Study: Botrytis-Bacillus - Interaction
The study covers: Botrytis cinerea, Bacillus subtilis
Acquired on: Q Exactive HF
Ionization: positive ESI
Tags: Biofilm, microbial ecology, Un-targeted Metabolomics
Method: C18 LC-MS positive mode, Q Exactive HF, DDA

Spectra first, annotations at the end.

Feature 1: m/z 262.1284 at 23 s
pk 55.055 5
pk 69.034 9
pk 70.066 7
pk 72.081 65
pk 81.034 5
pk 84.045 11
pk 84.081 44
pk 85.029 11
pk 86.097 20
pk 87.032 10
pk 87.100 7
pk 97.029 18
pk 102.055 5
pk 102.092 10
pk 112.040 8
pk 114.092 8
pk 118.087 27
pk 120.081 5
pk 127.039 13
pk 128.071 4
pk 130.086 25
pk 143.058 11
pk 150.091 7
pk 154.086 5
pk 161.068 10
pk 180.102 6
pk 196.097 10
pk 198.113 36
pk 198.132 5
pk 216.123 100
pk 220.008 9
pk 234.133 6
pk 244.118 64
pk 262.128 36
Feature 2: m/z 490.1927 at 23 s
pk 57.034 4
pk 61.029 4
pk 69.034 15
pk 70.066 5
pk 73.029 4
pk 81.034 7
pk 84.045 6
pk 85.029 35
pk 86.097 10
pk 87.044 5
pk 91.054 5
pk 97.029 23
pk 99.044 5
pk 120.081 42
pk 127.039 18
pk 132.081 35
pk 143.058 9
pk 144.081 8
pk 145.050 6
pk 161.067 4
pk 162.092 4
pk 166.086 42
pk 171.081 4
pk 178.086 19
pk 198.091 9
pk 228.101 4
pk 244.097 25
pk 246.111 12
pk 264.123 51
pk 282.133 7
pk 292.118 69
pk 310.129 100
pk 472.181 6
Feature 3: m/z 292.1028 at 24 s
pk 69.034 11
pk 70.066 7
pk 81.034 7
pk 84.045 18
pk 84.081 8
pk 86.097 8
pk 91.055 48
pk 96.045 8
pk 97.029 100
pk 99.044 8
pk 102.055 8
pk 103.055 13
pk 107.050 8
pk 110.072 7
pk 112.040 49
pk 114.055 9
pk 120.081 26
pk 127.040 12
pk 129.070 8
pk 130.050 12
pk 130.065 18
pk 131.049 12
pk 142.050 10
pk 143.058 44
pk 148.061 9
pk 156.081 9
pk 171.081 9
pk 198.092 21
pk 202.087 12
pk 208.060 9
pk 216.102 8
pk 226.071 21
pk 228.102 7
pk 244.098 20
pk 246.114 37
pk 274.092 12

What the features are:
1 (262.1284): Ion formula C11H20NO6+; adduct and structure open.
Peaks: 55.055 = C4H7+; 69.034 = C4H5O+; 70.066 = C4H8N+; 72.081 = C4H10N+; 81.034 = C5H5O+; 84.045 = C4H6NO+; 84.081 = C5H10N+; 85.029 = C4H5O2+; 86.097 = C5H12N+; 97.029 = C5H5O2+; 102.055 = C4H8NO2+; 102.092 = C5H12NO+; 112.040 = C5H6NO2+; 114.092 = C6H12NO+; 118.087 = C5H12NO2+; 120.081 = C8H10N+; 127.039 = C6H7O3+; 128.071 = C6H10NO2+; 130.086 = C6H12NO2+; 150.091 = C9H12NO+; 154.086 = C8H12NO2+; 180.102 = C10H14NO2+; 196.097 = C10H14NO3+; 198.113 = C10H16NO3+; 216.123 = C10H18NO4+; 234.133 = C10H20NO5+; 244.118 = C11H18NO5+; 262.128 = C11H20NO6+ precursor
2 (490.1927): Ion C21H32NO12+, likely [M+H]+ of C21H31NO12; structure open.
Ranked candidates for C21H31NO12 [M+H]+: 19% O=C(O)C(Cc1ccccc1)NCC1(O)OCC(O)C(OC2OC(CO)C(O)C(O)C2O)C1O; 5% O=C(O)C(Cc1ccccc1)NCC1(O)OC(CO)C(OC2OC(CO)C(O)C(O)C2O)C1O (in silico); 76% something else
Peaks: 57.034 = C3H5O+; 61.029 = C2H5O2+; 69.034 = C4H5O+; 70.066 = C4H8N+; 73.029 = C3H5O2+; 81.034 = C5H5O+; 84.045 = C4H6NO+; 85.029 = C4H5O2+; 86.097 = C5H12N+; 87.044 = C4H7O2+; 91.054 = C7H7+; 97.029 = C5H5O2+; 99.044 = C5H7O2+; 120.081 = C8H10N+; 127.039 = C6H7O3+; 132.081 = C9H10N+; 144.081 = C10H10N+; 145.050 = C6H9O4+; 162.092 = C10H12NO+; 166.086 = C9H12NO2+; 171.081 = C12H11O+; 178.086 = C10H12NO2+; 198.091 = C13H12NO+; 244.097 = C14H14NO3+; 264.123 = C14H18NO4+; 292.118 = C15H18NO5+; 310.129 = C15H20NO6+; 472.181 = C21H30NO11+
3 (292.1028): Ion formula C11H18NO8+; adduct and structure open.
Peaks: 69.034 = C4H5O+; 70.066 = C4H8N+; 81.034 = C5H5O+; 84.045 = C4H6NO+; 84.081 = C5H10N+; 86.097 = C5H12N+; 91.055 = C7H7+; 96.045 = C5H6NO+; 97.029 = C5H5O2+; 99.044 = C5H7O2+; 102.055 = C4H8NO2+; 103.055 = C8H7+; 107.050 = C7H7O+; 112.040 = C5H6NO2+; 114.055 = C5H8NO2+; 120.081 = C8H10N+; 127.040 = C6H7O3+; 129.070 = C10H9+; 130.050 = C5H8NO3+; 130.065 = C9H8N+; 131.049 = C9H7O+; 142.050 = C6H8NO3+; 148.061 = C5H10NO4+; 208.060 = C10H10NO4+; 226.071 = C10H12NO5+; 274.092 = C11H16NO7+
